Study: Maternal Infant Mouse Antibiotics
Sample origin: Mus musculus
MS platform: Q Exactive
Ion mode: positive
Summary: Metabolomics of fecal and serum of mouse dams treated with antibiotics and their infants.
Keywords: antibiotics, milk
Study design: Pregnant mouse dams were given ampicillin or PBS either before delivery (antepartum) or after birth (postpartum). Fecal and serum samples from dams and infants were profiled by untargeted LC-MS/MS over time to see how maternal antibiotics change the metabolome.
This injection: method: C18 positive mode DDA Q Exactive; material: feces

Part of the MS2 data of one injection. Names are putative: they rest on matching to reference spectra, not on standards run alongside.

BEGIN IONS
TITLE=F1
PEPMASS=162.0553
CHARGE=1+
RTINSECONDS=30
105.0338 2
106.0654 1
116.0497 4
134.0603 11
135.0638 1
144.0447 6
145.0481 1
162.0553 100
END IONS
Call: Composition C9H8NO2+; not identified further.
Assigned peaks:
- 105.0338 C7H5O+
- 106.0654 C7H8N+
- 116.0497 C8H6N+
- 134.0603 C8H8NO+
- 144.0447 C9H6NO+
- 162.0553 C9H8NO2+ (precursor)

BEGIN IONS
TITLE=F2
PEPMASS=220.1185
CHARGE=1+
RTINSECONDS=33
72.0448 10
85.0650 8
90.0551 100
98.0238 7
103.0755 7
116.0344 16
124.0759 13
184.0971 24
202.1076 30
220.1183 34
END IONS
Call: Level 2: pantothenic acid | C9H17NO5 | [M+H]+ | CC(C)(CO)C(O)C(=O)NCCC(=O)O. Compound class: Organooxygen compounds.
Assigned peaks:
- 72.0448 C3H6NO+
- 85.0650 C5H9O+
- 90.0551 C3H8NO2+
- 98.0238 C4H4NO2+
- 103.0755 C5H11O2+ (piece *C(O)C(C)(C)CO)
- 116.0344 C4H6NO3+ (piece *C(=O)NCCC(=O)O)
- 124.0759 C7H10NO+
- 184.0971 C9H14NO3+
- 202.1076 C9H16NO4+
- 220.1183 C9H18NO5+ (precursor)

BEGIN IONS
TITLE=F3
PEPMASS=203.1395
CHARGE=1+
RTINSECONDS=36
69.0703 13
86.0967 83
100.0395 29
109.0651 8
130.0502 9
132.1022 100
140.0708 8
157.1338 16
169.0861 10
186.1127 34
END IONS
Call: Composition C9H19N2O3+; not identified further.
Assigned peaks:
- 69.0703 C5H9+
- 86.0967 C5H12N+
- 100.0395 C4H6NO2+
- 109.0651 C7H9O+
- 130.0502 C5H8NO3+
- 132.1022 C6H14NO2+
- 140.0708 C7H10NO2+
- 157.1338 C8H17N2O+
- 186.1127 C9H16NO3+

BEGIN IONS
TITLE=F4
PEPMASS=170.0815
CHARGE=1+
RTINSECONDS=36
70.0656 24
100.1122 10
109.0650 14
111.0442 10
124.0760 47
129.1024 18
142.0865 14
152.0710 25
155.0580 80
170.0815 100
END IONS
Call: Composition C8H12NO3+; not identified further.
Assigned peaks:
- 70.0656 C4H8N+
- 109.0650 C7H9O+
- 111.0442 C6H7O2+
- 124.0760 C7H10NO+
- 142.0865 C7H12NO2+
- 152.0710 C8H10NO2+
- 155.0580 C7H9NO3+•
- 170.0815 C8H12NO3+ (precursor)

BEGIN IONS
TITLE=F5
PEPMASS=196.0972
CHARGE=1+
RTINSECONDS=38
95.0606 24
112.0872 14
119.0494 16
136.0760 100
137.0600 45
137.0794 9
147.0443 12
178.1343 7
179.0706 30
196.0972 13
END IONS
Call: Level 3: C10H13NO3 | [M+H]+ | Tyrosine methyl ester or isomer | COC(=O)C(N)Cc1ccc(O)cc1. Belongs to Carboxylic acids and derivatives.
Assigned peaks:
- 119.0494 C8H7O+
- 136.0760 C8H10NO+
- 137.0600 C8H9O2+
- 147.0443 C9H7O2+
- 179.0706 C10H11O3+
- 196.0972 C10H14NO3+ (precursor)

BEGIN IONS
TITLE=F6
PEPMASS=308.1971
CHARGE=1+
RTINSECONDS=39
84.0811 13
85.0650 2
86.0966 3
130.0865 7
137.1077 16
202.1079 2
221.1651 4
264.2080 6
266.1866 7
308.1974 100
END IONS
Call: Composition C16H26N3O3+; not identified further. Likely class: Carboxylic acids and derivatives.
Assigned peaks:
- 84.0811 C5H10N+
- 85.0650 C5H9O+
- 86.0966 C5H12N+
- 130.0865 C6H12NO2+
- 137.1077 C8H13N2+
- 221.1651 C13H21N2O+
- 264.2080 C15H26N3O+
- 266.1866 C14H24N3O2+
- 308.1974 C16H26N3O3+ (precursor)

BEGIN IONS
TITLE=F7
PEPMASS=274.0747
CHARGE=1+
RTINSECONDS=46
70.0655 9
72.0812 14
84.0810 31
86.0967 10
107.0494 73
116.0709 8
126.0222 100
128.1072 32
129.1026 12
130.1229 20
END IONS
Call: Likely formula C11H15NO5S ([M+H]+, ion C11H16NO5S+). Likely class: Phenols.
Assigned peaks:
- 70.0655 C4H8N+
- 72.0812 C4H10N+
- 84.0810 C5H10N+
- 86.0967 C5H12N+
- 107.0494 C7H7O+
- 116.0709 C5H10NO2+
- 126.0222 C2H8NO3S+
- 128.1072 C7H14NO+
Ranked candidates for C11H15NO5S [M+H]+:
- 2-[3-(4-hydroxyphenyl)propanoylamino]ethanesulfonic acid, O=C(CCc1ccc(O)cc1)NCCS(=O)(=O)O (in silico) (0.22)
- none of these (0.78)

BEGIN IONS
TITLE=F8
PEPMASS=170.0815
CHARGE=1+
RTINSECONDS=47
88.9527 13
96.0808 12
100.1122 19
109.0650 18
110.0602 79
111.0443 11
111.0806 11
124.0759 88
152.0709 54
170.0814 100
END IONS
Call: Likely formula C8H11NO3 ([M+H]+, ion C8H12NO3+).
Assigned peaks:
- 96.0808 C6H10N+
- 109.0650 C7H9O+
- 110.0602 C6H8NO+
- 111.0443 C6H7O2+
- 111.0806 C7H11O+
- 124.0759 C7H10NO+
- 152.0709 C8H10NO2+
- 170.0814 C8H12NO3+ (precursor)

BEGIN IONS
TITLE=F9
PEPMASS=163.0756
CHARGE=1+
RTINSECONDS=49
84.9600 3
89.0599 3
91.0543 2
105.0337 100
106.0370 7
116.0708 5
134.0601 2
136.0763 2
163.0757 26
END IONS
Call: Composition C10H11O2+; not identified further. Possibly formed in the source.
Assigned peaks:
- 105.0337 C7H5O+
- 163.0757 C10H11O2+ (precursor)

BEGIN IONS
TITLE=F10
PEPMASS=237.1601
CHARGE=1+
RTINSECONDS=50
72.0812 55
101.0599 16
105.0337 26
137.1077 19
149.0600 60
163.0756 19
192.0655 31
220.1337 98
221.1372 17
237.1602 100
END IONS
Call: Likely formula C13H20N2O2 ([M+H]+, ion C13H21N2O2+).
Assigned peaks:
- 72.0812 C4H10N+
- 101.0599 C5H9O2+
- 105.0337 C7H5O+
- 137.1077 C8H13N2+
- 149.0600 C9H9O2+
- 163.0756 C10H11O2+
- 220.1337 C13H18NO2+
- 237.1602 C13H21N2O2+ (precursor)
Ranked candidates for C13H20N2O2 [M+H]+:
- N-(4-aminobutyl)-3-(4-hydroxyphenyl)propanimidic acid, NCCCCNC(=O)CCc1ccc(O)cc1 (0.25)
- NCCCCNC(=O)CCc1cccc(O)c1 (in silico) (0.10)
- N-(4-aminobutyl)-3-(2-hydroxyphenyl)propanamide, NCCCCNC(=O)CCc1ccccc1O (0.08)
- none of these (0.57)

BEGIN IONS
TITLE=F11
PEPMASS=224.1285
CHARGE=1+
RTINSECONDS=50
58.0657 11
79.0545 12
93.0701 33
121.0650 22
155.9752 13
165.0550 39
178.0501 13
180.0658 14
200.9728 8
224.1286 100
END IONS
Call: Composition C12H18NO3+; not identified further.
Assigned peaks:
- 58.0657 C3H8N+
- 79.0545 C6H7+
- 93.0701 C7H9+
- 121.0650 C8H9O+
- 165.0550 C9H9O3+
- 180.0658 C9H10NO3+
- 224.1286 C12H18NO3+ (precursor)

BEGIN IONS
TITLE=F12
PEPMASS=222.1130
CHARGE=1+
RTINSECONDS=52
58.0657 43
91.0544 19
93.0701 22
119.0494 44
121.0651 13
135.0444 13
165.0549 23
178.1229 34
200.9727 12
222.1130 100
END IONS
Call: Composition C12H16NO3+; not identified further.
Assigned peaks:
- 58.0657 C3H8N+
- 91.0544 C7H7+
- 93.0701 C7H9+
- 119.0494 C8H7O+
- 121.0651 C8H9O+
- 135.0444 C8H7O2+
- 165.0549 C9H9O3+
- 178.1229 C11H16NO+
- 222.1130 C12H16NO3+ (precursor)

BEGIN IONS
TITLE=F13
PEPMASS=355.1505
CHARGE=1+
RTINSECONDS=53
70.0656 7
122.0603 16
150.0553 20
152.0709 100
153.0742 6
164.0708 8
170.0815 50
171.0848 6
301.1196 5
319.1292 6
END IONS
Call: Likely formula C16H22N2O7 ([M+H]+, ion C16H23N2O7+).
Assigned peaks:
- 70.0656 C4H8N+
- 122.0603 C7H8NO+
- 150.0553 C8H8NO2+
- 152.0709 C8H10NO2+
- 164.0708 C9H10NO2+
- 170.0815 C8H12NO3+
- 301.1196 C16H17N2O4+
- 319.1292 C16H19N2O5+

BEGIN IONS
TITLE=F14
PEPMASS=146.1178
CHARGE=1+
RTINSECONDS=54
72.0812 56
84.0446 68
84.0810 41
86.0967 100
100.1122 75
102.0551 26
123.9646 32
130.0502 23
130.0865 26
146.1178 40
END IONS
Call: Composition C7H16NO2+; not identified further. Likely class: Carboxylic acids and derivatives.
Assigned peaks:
- 72.0812 C4H10N+
- 84.0446 C4H6NO+
- 84.0810 C5H10N+
- 86.0967 C5H12N+
- 100.1122 C6H14N+
- 102.0551 C4H8NO2+
- 130.0865 C6H12NO2+
- 146.1178 C7H16NO2+ (precursor)

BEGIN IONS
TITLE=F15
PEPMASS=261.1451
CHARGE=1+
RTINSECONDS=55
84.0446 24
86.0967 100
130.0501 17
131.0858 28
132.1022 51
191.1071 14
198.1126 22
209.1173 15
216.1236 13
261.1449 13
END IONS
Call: Formula C11H20N2O5, ion [M+H]+. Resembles gamma-Glutamylleucine (C(=O)(O)C(N)CCC(=O)NC(CC(C)C)C(=O)O) but not peak for peak; possibly an isomer. (Organic acids and derivatives / Carboxylic acids and derivatives).
Assigned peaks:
- 84.0446 C4H6NO+
- 86.0967 C5H12N+
- 130.0501 C5H8NO3+
- 132.1022 C6H14NO2+
- 198.1126 C10H16NO3+
- 261.1449 C11H21N2O5+ (precursor)

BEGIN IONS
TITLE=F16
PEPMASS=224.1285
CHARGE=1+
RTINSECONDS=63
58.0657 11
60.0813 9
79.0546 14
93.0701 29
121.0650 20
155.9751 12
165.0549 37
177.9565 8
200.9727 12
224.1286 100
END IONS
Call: Composition C12H18NO3+; not identified further.
Assigned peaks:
- 58.0657 C3H8N+
- 60.0813 C3H10N+
- 79.0546 C6H7+
- 93.0701 C7H9+
- 121.0650 C8H9O+
- 165.0549 C9H9O3+
- 224.1286 C12H18NO3+ (precursor)

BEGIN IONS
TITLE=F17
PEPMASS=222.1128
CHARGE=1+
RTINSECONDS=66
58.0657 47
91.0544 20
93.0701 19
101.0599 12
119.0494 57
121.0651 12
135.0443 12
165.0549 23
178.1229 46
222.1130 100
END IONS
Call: Composition C12H16NO3+; not identified further.
Assigned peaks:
- 58.0657 C3H8N+
- 91.0544 C7H7+
- 93.0701 C7H9+
- 101.0599 C5H9O2+
- 119.0494 C8H7O+
- 121.0651 C8H9O+
- 135.0443 C8H7O2+
- 165.0549 C9H9O3+
- 178.1229 C11H16NO+
- 222.1130 C12H16NO3+ (precursor)

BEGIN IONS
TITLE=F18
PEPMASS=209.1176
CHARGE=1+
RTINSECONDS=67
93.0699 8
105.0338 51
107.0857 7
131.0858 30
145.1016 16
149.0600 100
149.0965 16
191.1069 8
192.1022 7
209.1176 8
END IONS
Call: Composition C12H17O3+; not identified further.
Assigned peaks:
- 93.0699 C7H9+
- 105.0338 C7H5O+
- 107.0857 C8H11+
- 131.0858 C10H11+
- 145.1016 C11H13+
- 149.0600 C9H9O2+
- 149.0965 C10H13O+
- 191.1069 C12H15O2+
- 209.1176 C12H17O3+ (precursor)

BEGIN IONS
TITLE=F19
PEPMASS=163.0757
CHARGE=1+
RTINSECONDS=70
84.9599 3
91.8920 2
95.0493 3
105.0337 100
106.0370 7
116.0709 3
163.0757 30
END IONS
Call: Composition C10H11O2+; not identified further.
Assigned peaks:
- 105.0337 C7H5O+
- 163.0757 C10H11O2+ (precursor)
Ranked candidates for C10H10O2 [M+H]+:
- Benzoylacetone, CC(=O)CC(=O)c1ccccc1 (0.30)
- Allyl benzoate, C=CCOC(=O)c1ccccc1 (0.10)
- none of these (0.60)

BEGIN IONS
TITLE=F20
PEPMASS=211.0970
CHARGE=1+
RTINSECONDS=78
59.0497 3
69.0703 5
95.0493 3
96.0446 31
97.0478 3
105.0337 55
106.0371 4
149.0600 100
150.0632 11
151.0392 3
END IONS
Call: Likely formula C11H14O4 ([M+H]+, ion C11H15O4+). Likely class: Benzene and substituted derivatives.
Assigned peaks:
- 69.0703 C5H9+
- 105.0337 C7H5O+
- 149.0600 C9H9O2+
Ranked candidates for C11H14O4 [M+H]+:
- 2-(2-Hydroxyethoxy)ethyl benzoate, O=C(OCCOCCO)c1ccccc1 (0.55)
- none of these (0.45)

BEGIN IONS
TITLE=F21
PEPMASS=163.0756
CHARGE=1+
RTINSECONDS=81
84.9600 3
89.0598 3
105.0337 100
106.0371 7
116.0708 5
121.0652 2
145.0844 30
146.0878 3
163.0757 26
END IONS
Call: Composition C10H11O2+; not identified further.
Assigned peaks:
- 105.0337 C7H5O+
- 163.0757 C10H11O2+ (precursor)
Ranked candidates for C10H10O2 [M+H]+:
- Benzoylacetone, CC(=O)CC(=O)c1ccccc1 (0.29)
- Allyl benzoate, C=CCOC(=O)c1ccccc1 (0.10)
- none of these (0.61)

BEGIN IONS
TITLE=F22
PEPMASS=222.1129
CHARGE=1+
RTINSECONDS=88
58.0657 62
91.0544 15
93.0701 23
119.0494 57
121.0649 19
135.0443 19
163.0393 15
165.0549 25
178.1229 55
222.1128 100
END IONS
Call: Composition C12H16NO3+; not identified further.
Assigned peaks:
- 58.0657 C3H8N+
- 91.0544 C7H7+
- 93.0701 C7H9+
- 119.0494 C8H7O+
- 121.0649 C8H9O+
- 135.0443 C8H7O2+
- 163.0393 C9H7O3+
- 165.0549 C9H9O3+
- 178.1229 C11H16NO+
- 222.1128 C12H16NO3+ (precursor)

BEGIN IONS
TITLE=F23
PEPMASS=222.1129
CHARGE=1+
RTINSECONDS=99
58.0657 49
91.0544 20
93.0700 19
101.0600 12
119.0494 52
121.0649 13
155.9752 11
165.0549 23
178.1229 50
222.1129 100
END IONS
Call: Composition C12H16NO3+; not identified further.
Assigned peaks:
- 58.0657 C3H8N+
- 91.0544 C7H7+
- 93.0700 C7H9+
- 101.0600 C5H9O2+
- 119.0494 C8H7O+
- 121.0649 C8H9O+
- 165.0549 C9H9O3+
- 178.1229 C11H16NO+
- 222.1129 C12H16NO3+ (precursor)

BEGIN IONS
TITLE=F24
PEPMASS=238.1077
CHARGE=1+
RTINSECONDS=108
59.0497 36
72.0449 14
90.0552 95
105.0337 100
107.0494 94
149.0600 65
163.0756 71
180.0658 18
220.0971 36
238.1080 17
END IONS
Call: Likely formula C12H15NO4 ([M+H]+, ion C12H16NO4+).
Assigned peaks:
- 59.0497 C3H7O+
- 72.0449 C3H6NO+
- 90.0552 C3H8NO2+
- 105.0337 C7H5O+
- 107.0494 C7H7O+
- 149.0600 C9H9O2+
- 163.0756 C10H11O2+
- 180.0658 C9H10NO3+
- 220.0971 C12H14NO3+
- 238.1080 C12H16NO4+ (precursor)
Ranked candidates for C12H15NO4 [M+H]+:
- 3-[3-(4-hydroxyphenyl)propanoylamino]propanoic acid, O=C(O)CCNC(=O)CCc1ccc(O)cc1 (0.12)
- 2-[3-(4-hydroxyphenyl)propanoylamino]propanoic acid, CC(NC(=O)CCc1ccc(O)cc1)C(=O)O (0.07)
- none of these (0.81)

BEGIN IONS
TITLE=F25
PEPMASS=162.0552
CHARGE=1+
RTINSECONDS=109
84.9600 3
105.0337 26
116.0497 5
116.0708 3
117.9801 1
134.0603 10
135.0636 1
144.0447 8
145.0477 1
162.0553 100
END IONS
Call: Likely formula C9H7NO2 ([M+H]+, ion C9H8NO2+).
Assigned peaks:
- 105.0337 C7H5O+
- 116.0497 C8H6N+
- 134.0603 C8H8NO+
- 144.0447 C9H6NO+
- 162.0553 C9H8NO2+ (precursor)

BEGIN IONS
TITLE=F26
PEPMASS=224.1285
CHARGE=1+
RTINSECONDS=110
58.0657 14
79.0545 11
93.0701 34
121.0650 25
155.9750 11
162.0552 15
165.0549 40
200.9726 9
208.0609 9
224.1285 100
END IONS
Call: Composition C12H18NO3+; not identified further.
Assigned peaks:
- 58.0657 C3H8N+
- 79.0545 C6H7+
- 93.0701 C7H9+
- 121.0650 C8H9O+
- 162.0552 C9H8NO2+
- 165.0549 C9H9O3+
- 224.1285 C12H18NO3+ (precursor)

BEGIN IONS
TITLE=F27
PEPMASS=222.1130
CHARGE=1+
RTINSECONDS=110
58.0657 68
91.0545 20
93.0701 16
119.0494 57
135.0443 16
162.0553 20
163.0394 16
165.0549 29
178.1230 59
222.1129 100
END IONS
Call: Composition C12H16NO3+; not identified further.
Assigned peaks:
- 58.0657 C3H8N+
- 91.0545 C7H7+
- 93.0701 C7H9+
- 119.0494 C8H7O+
- 135.0443 C8H7O2+
- 162.0553 C9H8NO2+
- 163.0394 C9H7O3+
- 165.0549 C9H9O3+
- 178.1230 C11H16NO+
- 222.1129 C12H16NO3+ (precursor)

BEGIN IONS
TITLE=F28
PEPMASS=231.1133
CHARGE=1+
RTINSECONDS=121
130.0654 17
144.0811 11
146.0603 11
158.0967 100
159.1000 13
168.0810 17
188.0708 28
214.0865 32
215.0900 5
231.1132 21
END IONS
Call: Tetrahydroharman-3-carboxylic acid, C13H14N2O2, [M+H]+, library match (level 2). SMILES CC1NC(C(=O)O)Cc2c1[nH]c1ccccc21. Compound class: Harmala alkaloids.
Assigned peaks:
- 130.0654 C9H8N+ indolylmethyl (quinolinium)
- 144.0811 C10H10N+
- 146.0603 C9H8NO+
- 158.0967 C11H12N+
- 168.0810 C12H10N+
- 188.0708 C11H10NO2+
- 214.0865 C13H12NO2+
- 231.1132 C13H15N2O2+ (precursor)

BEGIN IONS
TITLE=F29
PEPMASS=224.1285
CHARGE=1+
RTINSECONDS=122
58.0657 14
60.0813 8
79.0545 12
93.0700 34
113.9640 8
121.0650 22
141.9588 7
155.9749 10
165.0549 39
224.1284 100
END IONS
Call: Composition C12H18NO3+; not identified further.
Assigned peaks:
- 58.0657 C3H8N+
- 60.0813 C3H10N+
- 79.0545 C6H7+
- 93.0700 C7H9+
- 121.0650 C8H9O+
- 165.0549 C9H9O3+
- 224.1284 C12H18NO3+ (precursor)

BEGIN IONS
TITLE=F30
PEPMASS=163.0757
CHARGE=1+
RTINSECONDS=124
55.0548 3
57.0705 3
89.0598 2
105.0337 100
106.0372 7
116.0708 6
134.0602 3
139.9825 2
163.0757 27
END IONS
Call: Composition C10H11O2+; not identified further.
Assigned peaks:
- 105.0337 C7H5O+
- 163.0757 C10H11O2+ (precursor)
Ranked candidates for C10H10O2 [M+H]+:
- Benzoylacetone, CC(=O)CC(=O)c1ccccc1 (0.30)
- Allyl benzoate, C=CCOC(=O)c1ccccc1 (0.10)
- none of these (0.60)
